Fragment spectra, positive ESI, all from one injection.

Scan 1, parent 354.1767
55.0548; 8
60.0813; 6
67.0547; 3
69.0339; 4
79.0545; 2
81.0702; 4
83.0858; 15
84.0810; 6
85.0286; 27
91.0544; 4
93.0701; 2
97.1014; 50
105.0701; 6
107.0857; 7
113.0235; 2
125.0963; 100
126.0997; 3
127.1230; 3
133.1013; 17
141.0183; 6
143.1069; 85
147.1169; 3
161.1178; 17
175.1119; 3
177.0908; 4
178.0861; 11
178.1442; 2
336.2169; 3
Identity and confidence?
Likely formula C14H24O9 ([M+NH4]+, ion C14H28NO9+). Retention 2.5 min.
Peak formulas, by exact mass: 178.0861 C10H12NO2+ | 177.0908 C11H13O2+ | 161.1178 C8H17O3+ | 143.1069 C8H15O2+ | 141.0183 C6H5O4+ | 133.1013 C10H13+ | 125.0963 C8H13O+ | 107.0857 C8H11+ | 105.0701 C8H9+ | 97.1014 C7H13+ | 85.0286 C4H5O2+ | 83.0858 C6H11+ | 69.0339 C4H5O+ | 55.0548 C4H7+

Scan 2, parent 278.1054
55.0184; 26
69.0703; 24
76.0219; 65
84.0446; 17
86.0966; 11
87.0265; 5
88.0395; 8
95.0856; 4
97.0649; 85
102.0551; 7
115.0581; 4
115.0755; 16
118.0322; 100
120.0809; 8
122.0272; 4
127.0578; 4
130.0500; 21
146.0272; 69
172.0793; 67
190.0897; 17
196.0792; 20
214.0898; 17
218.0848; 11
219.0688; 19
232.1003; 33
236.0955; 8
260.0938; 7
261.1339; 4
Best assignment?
Likely formula C11H19NO5S ([M+H]+, ion C11H20NO5S+). Retention 2.5 min.
Possible structures for C11H19NO5S [M+H]+ (probability): 6-(2-acetamido-2-carboxyethyl)sulfanylhexanoic acid, CC(=O)NC(CSCCCCCC(=O)O)C(=O)O: 0.12 | CCCC(CC(=O)O)SCC(NC(C)=O)C(=O)O (in silico): 0.12 | not listed: 0.76
Peak formulas, by exact mass: 236.0955 C9H18NO4S+ loss of C2H2O | 232.1003 C10H18NO3S+ loss of CH2O2 | 219.0688 C9H15O4S+ loss of C2H5NO | 218.0848 C9H16NO3S+ loss of C2H4O2 | 214.0898 C10H16NO2S+ loss of CH2O2 + H2O | 196.0792 C10H14NOS+ loss of CH6O4 | 190.0897 C8H16NO2S+ loss of C3H4O3 | 172.0793 C8H14NOS+ | 146.0272 C5H8NO2S+ | 130.0500 C5H8NO3+ | 120.0809 C8H10N+ | 118.0322 C4H8NOS+ | 115.0755 C6H11O2+ | 115.0581 C6H11S+ | 102.0551 C4H8NO2+ | 97.0649 C6H9O+ | 95.0856 C7H11+ | 88.0395 C3H6NO2+ | 87.0265 C4H7S+ | 86.0966 C5H12N+ | 84.0446 C4H6NO+ | 76.0219 C2H6NS+ | 69.0703 C5H9+ | 55.0184 C3H3O+

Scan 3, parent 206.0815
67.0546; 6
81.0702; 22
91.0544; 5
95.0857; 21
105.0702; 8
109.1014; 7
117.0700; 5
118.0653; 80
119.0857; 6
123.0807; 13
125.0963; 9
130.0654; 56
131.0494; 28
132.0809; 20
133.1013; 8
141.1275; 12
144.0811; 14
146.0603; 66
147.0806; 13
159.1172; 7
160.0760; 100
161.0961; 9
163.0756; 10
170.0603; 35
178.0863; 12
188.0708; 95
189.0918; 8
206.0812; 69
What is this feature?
Formula C11H11NO3, ion [M+H]+. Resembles Indolelactic acid (c12ccccc1[nH]cc2CC(O)C(=O)O) but not peak for peak; possibly an isomer. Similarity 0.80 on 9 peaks. Retention 2.4 min.
Peak formulas, by exact mass: 206.0812 precursor | 188.0708 C11H10NO2+ loss of H2O | 170.0603 C11H8NO+ loss of 2 H2O | 160.0760 C10H10NO+ loss of CH2O2 | 146.0603 C9H8NO+ loss of C2H4O2 | 144.0811 C10H10N+ loss of CH2O3 | 132.0809 C9H10N+ loss of C2H2O3 | 130.0654 C9H8N+ loss of C2H4O3 | 118.0653 C8H8N+ loss of C3H4O3 | 117.0700 C9H9+ loss of C2H3NO3

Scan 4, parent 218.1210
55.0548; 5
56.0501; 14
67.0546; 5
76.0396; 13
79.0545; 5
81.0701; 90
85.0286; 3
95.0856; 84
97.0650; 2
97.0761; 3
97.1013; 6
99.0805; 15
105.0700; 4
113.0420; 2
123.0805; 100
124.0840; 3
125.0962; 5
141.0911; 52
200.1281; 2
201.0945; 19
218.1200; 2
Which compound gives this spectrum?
Ion formula probably C10H20NO2S+. Retention 2.5 min.
Peak formulas, by exact mass: 218.1200 precursor | 201.0945 C10H17O2S+ loss of NH3 | 141.0911 C8H13O2+ loss of C2H7NS | 125.0962 C8H13O+ loss of C2H7NOS | 123.0805 C8H11O+ loss of C2H9NOS | 99.0805 C6H11O+ | 97.1013 C7H13+ | 95.0856 C7H11+ | 81.0701 C6H9+ | 79.0545 C6H7+ | 76.0396 C2H6NO2+ | 67.0546 C5H7+ | 56.0501 C3H6N+ | 55.0548 C4H7+

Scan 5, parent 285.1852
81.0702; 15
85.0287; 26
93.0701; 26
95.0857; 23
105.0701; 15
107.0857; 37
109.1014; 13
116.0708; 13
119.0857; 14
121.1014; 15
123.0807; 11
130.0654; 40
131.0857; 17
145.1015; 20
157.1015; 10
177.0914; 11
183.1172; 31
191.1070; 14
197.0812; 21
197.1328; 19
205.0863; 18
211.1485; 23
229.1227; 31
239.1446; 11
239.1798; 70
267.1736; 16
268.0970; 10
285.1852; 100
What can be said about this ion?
Ion formula C19H25O2+; adduct and structure open. Retention 2.4 min.
Peak formulas, by exact mass: 285.1852 precursor | 267.1736 C19H23O+ loss of H2O | 239.1798 C18H23+ loss of CH2O2 | 239.1446 C17H19O+ loss of C2H6O | 229.1227 C15H17O2+ loss of C4H8 | 211.1485 C16H19+ loss of C3H6O2 | 197.1328 C15H17+ loss of C4H8O2 | 191.1070 C12H15O2+ loss of C7H10 | 183.1172 C14H15+ | 177.0914 C11H13O2+ | 157.1015 C12H13+ | 145.1015 C11H13+ | 131.0857 C10H11+ | 123.0807 C8H11O+ | 121.1014 C9H13+ | 119.0857 C9H11+ | 109.1014 C8H13+ | 107.0857 C8H11+ | 105.0701 C8H9+ | 95.0857 C7H11+ | 93.0701 C7H9+ | 85.0287 C4H5O2+ | 81.0702 C6H9+

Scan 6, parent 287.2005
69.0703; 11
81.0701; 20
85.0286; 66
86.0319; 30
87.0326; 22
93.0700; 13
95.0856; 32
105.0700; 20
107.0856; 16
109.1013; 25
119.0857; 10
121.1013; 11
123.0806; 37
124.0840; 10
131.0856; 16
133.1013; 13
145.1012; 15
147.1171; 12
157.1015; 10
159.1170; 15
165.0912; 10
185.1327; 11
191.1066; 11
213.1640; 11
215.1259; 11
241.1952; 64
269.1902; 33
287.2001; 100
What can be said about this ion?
Ion formula C19H27O2+; adduct and structure open. Retention 2.5 min.
Possible structures for C19H26O2 [M+H]+ (probability): C=C1C(=O)OC2C1CCC(=C)C1CC(C(C)(C)C)C(=C)C12: 0.06 | C=CC(C)=CCC1C(=C)C=CC2C(C(=O)O)CCCC12C: 0.05 | C=CC1(C)CCC2C(=C3CC4C(C)(C(=O)O)CCCC324)C1: 0.03 | not listed: 0.86
Peak formulas, by exact mass: 287.2001 precursor | 269.1902 C19H25O+ loss of H2O | 241.1952 C18H25+ loss of CH2O2 | 213.1640 C16H21+ loss of C3H6O2 | 191.1066 C12H15O2+ loss of C7H12 | 185.1327 C14H17+ | 165.0912 C10H13O2+ | 159.1170 C12H15+ | 157.1015 C12H13+ | 147.1171 C11H15+ | 145.1012 C11H13+ | 133.1013 C10H13+ | 131.0856 C10H11+ | 123.0806 C8H11O+ | 121.1013 C9H13+ | 119.0857 C9H11+ | 109.1013 C8H13+ | 107.0856 C8H11+ | 105.0700 C8H9+ | 95.0856 C7H11+ | 93.0700 C7H9+ | 85.0286 C4H5O2+ | 81.0701 C6H9+ | 69.0703 C5H9+

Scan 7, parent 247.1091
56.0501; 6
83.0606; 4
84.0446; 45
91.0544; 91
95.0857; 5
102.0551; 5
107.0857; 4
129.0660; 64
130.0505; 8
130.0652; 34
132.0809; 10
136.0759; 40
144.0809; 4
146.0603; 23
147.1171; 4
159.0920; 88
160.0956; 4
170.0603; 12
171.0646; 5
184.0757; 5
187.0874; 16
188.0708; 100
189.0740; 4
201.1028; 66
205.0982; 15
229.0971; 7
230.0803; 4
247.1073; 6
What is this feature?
Level 3: C13H14N2O3 | [M+H]+ | N-Acetyltryptophan or isomer | CC(=O)NC(Cc1c[nH]c2ccccc12)C(=O)O. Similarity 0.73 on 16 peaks. Retention 2.5 min.
Peak formulas, by exact mass: 247.1073 precursor | 229.0971 C13H13N2O2+ loss of H2O | 205.0982 C11H13N2O2+ loss of C2H2O | 201.1028 C12H13N2O+ loss of CH2O2 | 188.0708 C11H10NO2+ loss of C2H5NO | 187.0874 C11H11N2O+ loss of C2H4O2 | 184.0757 C12H10NO+ loss of CH5NO2 | 170.0603 C11H8NO+ loss of C2H7NO2 | 159.0920 C10H11N2+ loss of C3H4O3 | 146.0603 C9H8NO+ | 144.0809 C10H10N+ | 132.0809 C9H10N+ | 130.0652 C9H8N+

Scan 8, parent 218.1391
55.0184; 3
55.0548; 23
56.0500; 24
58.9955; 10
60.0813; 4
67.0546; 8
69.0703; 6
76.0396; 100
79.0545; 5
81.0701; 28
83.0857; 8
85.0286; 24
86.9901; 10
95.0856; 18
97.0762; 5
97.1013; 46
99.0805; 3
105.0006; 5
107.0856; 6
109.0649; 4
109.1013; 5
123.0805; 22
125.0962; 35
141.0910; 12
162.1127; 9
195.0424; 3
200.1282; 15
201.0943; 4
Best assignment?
Ion formula C10H20NO4+; adduct and structure open. Retention 2.5 min.
Peak formulas, by exact mass: 200.1282 C10H18NO3+ loss of H2O | 162.1127 C7H16NO3+ loss of C3H4O | 141.0910 C8H13O2+ loss of C2H7NO2 | 125.0962 C8H13O+ loss of C2H7NO3 | 123.0805 C8H11O+ loss of C2H9NO3 | 109.1013 C8H13+ | 109.0649 C7H9O+ | 107.0856 C8H11+ | 97.1013 C7H13+ | 95.0856 C7H11+ | 85.0286 C4H5O2+ | 83.0857 C6H11+ | 81.0701 C6H9+ | 79.0545 C6H7+ | 76.0396 C2H6NO2+ | 69.0703 C5H9+ | 67.0546 C5H7+ | 56.0500 C3H6N+ | 55.0548 C4H7+

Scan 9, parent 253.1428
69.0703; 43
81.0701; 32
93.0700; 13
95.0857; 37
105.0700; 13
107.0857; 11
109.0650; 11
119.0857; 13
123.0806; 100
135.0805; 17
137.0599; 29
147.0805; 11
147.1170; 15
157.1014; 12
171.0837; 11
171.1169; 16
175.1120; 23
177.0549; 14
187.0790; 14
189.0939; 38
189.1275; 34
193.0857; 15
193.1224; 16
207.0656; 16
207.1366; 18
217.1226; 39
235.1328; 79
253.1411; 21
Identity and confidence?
Likely formula C14H20O4 ([M+H]+, ion C14H21O4+). Retention 2.5 min.
Peak formulas, by exact mass: 253.1411 precursor | 235.1328 C14H19O3+ loss of H2O | 217.1226 C14H17O2+ loss of 2 H2O | 193.1224 C12H17O2+ loss of C2H4O2 | 193.0857 C11H13O3+ loss of C3H8O | 189.1275 C13H17O+ loss of CH2O2 + H2O | 175.1120 C12H15O+ loss of C2H6O3 | 171.1169 C13H15+ loss of CH6O4 | 157.1014 C12H13+ loss of C2H8O4 | 147.1170 C11H15+ | 147.0805 C10H11O+ | 137.0599 C8H9O2+ | 135.0805 C9H11O+ | 123.0806 C8H11O+ | 119.0857 C9H11+ | 109.0650 C7H9O+ | 107.0857 C8H11+ | 105.0700 C8H9+ | 95.0857 C7H11+ | 93.0700 C7H9+ | 81.0701 C6H9+ | 69.0703 C5H9+

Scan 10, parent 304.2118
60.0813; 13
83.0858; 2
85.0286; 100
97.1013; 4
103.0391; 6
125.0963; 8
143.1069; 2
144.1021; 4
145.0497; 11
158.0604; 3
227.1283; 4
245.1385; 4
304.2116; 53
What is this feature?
Fragments are those of a acylcarnitine. Mass fits CAR 8:0;O, C15H29NO5, as [M+H]+. Only the carbons, unsaturation and extra oxygens of the chain are known. Retention 2.4 min.
Peak formulas, by exact mass: 304.2116 precursor | 227.1283 C12H19O4+ loss of C3H11NO | 145.0497 C6H9O4+ | 125.0963 C8H13O+ | 103.0391 C4H7O3+ | 97.1013 C7H13+ | 85.0286 C4H5O2+ | 60.0813 C3H10N+

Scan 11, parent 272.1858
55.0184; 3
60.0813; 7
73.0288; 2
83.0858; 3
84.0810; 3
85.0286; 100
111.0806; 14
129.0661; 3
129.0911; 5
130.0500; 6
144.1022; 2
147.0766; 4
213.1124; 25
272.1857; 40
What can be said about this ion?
CAR 7:1, C14H25NO4, [M+H]+; acylcarnitine by its class-specific fragments. Double-bond position and branching are not determined. Retention 2.5 min.
Peak formulas, by exact mass: 272.1857 precursor | 213.1124 C11H17O4+ loss of C3H9N | 130.0500 C5H8NO3+ | 129.0911 C7H13O2+ | 111.0806 C7H11O+ | 85.0286 C4H5O2+ | 60.0813 C3H10N+

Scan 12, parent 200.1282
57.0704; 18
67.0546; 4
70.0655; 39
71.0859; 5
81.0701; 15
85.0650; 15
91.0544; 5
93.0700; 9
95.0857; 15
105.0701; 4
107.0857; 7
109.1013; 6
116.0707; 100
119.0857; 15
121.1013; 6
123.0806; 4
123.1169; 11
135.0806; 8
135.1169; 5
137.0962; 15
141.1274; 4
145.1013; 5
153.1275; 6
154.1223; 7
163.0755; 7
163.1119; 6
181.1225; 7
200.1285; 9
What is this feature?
Ion formula C10H18NO3+; adduct and structure open. Retention 2.5 min.
Peak formulas, by exact mass: 200.1285 precursor | 154.1223 C9H16NO+ loss of CH2O2 | 137.0962 C9H13O+ loss of CH5NO2 | 135.0806 C9H11O+ loss of CH7NO2 | 123.1169 C9H15+ loss of CH3NO3 | 123.0806 C8H11O+ loss of C2H7NO2 | 121.1013 C9H13+ loss of CH5NO3 | 119.0857 C9H11+ loss of CH7NO3 | 116.0707 C5H10NO2+ loss of C5H8O | 109.1013 C8H13+ loss of C2H5NO3 | 107.0857 C8H11+ loss of C2H7NO3 | 105.0701 C8H9+ loss of C2H9NO3 | 95.0857 C7H11+ | 93.0700 C7H9+ | 91.0544 C7H7+ | 85.0650 C5H9O+ | 81.0701 C6H9+ | 71.0859 C5H11+ | 70.0655 C4H8N+ | 67.0546 C5H7+ | 57.0704 C4H9+

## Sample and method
Organism: Homo sapiens
Mass spectrometer: Q Exactive
Study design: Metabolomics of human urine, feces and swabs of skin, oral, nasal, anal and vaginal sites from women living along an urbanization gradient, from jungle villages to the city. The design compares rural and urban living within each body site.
Sample metadata: clinical group: healthy; extract: methanol; method: C18 positive ESI, Q Exactive; material: urine
Dataset: Amerindians UrbanizationGradient
